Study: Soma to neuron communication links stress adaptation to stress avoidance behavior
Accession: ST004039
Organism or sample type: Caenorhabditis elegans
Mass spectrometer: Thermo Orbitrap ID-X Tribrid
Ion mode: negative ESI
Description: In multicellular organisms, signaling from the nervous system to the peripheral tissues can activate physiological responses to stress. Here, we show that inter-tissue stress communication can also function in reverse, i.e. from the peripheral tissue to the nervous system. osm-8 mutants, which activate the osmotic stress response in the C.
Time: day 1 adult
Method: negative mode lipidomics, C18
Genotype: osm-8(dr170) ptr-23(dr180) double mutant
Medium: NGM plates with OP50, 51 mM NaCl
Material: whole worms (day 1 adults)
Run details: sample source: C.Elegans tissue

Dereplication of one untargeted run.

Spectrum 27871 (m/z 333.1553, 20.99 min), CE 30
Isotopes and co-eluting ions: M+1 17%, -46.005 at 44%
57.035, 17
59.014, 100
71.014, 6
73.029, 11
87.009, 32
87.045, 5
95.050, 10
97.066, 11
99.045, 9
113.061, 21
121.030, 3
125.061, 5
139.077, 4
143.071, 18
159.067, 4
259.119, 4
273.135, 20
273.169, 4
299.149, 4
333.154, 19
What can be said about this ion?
Ion formula C15H25O8-; adduct and structure open.
Annotated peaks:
57.035: C3H5O-
59.014: C2H3O2-
71.014: C3H3O2-
73.029: C3H5O2-
87.009: C3H3O3-
87.045: C4H7O2-
95.050: C6H7O-
97.066: C6H9O-
99.045: C5H7O2-
113.061: C6H9O2-
125.061: C7H9O2-
143.071: C7H11O3-
273.135: C13H21O6- (loss of C2H4O2)
333.154: precursor

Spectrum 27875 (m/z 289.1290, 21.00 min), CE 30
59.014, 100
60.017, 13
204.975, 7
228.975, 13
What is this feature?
Ion formula C13H21O7-; adduct and structure open. Another ion of the same compound would help confirm this.
Annotated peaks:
59.014: C2H3O2-

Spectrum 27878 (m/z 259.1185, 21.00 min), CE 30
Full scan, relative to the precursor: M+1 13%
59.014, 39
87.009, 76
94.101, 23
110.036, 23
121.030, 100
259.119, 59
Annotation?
Ion formula C12H19O6-; adduct and structure open.
Candidates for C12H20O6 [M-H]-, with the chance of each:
8-[(2S,4S)-2,4-dihydroxy-3-oxooxolan-2-yl]octanoic acid, O=C(O)CCCCCCCC1(O)OCC(O)C1=O: 0.09
2,4-dihydroxy-2,4-dimethyl-3,5-dioxodecanoic acid, CCCCCC(=O)C(C)(O)C(=O)C(C)(O)C(=O)O: 0.05
2-heptan-3-yl-1,3-dioxolane-4,5-dicarboxylic acid, CCCCC(CC)C1OC(C(=O)O)C(C(=O)O)O1: 0.04
not listed: 0.82
Annotated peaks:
59.014: C2H3O2-
87.009: C3H3O3-
121.030: C7H5O2-
259.119: precursor

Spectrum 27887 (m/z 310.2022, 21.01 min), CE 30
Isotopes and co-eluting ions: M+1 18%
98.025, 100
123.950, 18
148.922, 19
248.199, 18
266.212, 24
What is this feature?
Tentative composition C17H28NO4-.
Annotated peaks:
98.025: C4H4NO2-
266.212: C16H28NO2- (loss of CO2)

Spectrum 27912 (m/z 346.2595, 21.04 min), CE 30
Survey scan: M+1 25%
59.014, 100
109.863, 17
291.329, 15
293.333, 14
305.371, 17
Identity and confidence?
Ion formula C18H36NO5-; adduct and structure open.
Annotated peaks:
59.014: C2H3O2-

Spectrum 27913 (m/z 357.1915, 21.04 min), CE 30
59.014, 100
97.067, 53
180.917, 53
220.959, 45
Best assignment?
Ion formula C18H29O7-; adduct and structure open.
Annotated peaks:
59.014: C2H3O2-
97.067: C6H9O-

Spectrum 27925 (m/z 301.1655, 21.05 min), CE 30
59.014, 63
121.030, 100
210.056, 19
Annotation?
Ion formula C15H25O6-; adduct and structure open.
Annotated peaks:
59.014: C2H3O2-
121.030: C7H5O2-

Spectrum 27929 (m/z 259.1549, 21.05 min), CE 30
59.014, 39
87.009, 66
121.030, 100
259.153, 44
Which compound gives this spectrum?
Ion formula C13H23O5-; adduct and structure open.
Annotated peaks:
59.014: C2H3O2-
87.009: C3H3O3-
121.030: C7H5O2-
259.153: precursor

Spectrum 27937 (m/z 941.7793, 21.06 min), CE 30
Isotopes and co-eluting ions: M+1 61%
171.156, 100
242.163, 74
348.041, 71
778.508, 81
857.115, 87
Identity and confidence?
Not annotated.

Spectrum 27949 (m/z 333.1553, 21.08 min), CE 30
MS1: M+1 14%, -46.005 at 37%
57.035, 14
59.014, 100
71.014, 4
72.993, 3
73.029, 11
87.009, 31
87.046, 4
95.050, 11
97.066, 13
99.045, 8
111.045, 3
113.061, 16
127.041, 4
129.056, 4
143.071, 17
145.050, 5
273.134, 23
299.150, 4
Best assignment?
Ion formula C15H25O8-; adduct and structure open.
Annotated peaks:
57.035: C3H5O-
59.014: C2H3O2-
73.029: C3H5O2-
87.009: C3H3O3-
87.046: C4H7O2-
95.050: C6H7O-
97.066: C6H9O-
99.045: C5H7O2-
113.061: C6H9O2-
143.071: C7H11O3-
145.050: C6H9O4-
273.134: C13H21O6- (loss of C2H4O2)

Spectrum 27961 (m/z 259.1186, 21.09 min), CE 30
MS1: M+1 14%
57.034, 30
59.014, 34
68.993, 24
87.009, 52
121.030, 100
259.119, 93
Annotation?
Likely formula C12H20O6 ([M-H]-, ion C12H19O6-).
Annotated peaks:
57.034: C3H5O-
59.014: C2H3O2-
87.009: C3H3O3-
121.030: C7H5O2-
259.119: precursor

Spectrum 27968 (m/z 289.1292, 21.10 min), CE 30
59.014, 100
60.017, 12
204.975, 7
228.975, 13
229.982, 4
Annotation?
Ion formula C13H21O7-; adduct and structure open. Another ion of the same compound would help confirm this.
Annotated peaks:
59.014: C2H3O2-

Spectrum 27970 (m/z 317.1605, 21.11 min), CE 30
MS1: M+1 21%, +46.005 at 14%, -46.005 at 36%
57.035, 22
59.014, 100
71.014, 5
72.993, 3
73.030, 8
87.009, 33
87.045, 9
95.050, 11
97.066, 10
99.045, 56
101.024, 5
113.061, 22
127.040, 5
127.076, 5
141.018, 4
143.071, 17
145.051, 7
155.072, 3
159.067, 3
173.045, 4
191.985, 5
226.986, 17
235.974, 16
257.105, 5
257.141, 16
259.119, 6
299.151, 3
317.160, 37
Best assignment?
Ion formula C15H25O7-; adduct and structure open.
Annotated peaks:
57.035: C3H5O-
59.014: C2H3O2-
71.014: C3H3O2-
73.030: C3H5O2-
87.009: C3H3O3-
87.045: C4H7O2-
95.050: C6H7O-
97.066: C6H9O-
99.045: C5H7O2-
101.024: C4H5O3-
113.061: C6H9O2-
127.040: C6H7O3-
127.076: C7H11O2-
143.071: C7H11O3-
145.051: C6H9O4-
173.045: C7H9O5-
259.119: C12H19O6- (loss of C3H6O)
317.160: precursor

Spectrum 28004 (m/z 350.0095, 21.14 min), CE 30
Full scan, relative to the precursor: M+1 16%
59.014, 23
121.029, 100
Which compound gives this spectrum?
Unassigned.

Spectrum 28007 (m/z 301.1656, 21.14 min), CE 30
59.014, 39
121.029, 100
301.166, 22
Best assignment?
Ion formula C15H25O6-; adduct and structure open.
Annotated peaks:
59.014: C2H3O2-
121.029: C7H5O2-
301.166: precursor

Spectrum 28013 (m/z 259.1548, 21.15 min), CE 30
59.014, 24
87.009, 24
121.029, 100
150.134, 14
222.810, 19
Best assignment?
Ion formula C13H23O5-; adduct and structure open.
Annotated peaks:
59.014: C2H3O2-
87.009: C3H3O3-
121.029: C7H5O2-

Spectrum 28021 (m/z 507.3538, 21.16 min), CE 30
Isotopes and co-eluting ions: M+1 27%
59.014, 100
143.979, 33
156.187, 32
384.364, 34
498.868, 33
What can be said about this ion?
Not annotated.

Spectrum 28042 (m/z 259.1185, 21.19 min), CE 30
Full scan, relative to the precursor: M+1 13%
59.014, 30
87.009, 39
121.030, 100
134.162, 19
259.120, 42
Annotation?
Ion formula C12H19O6-; adduct and structure open.
Annotated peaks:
59.014: C2H3O2-
87.009: C3H3O3-
121.030: C7H5O2-
259.120: precursor
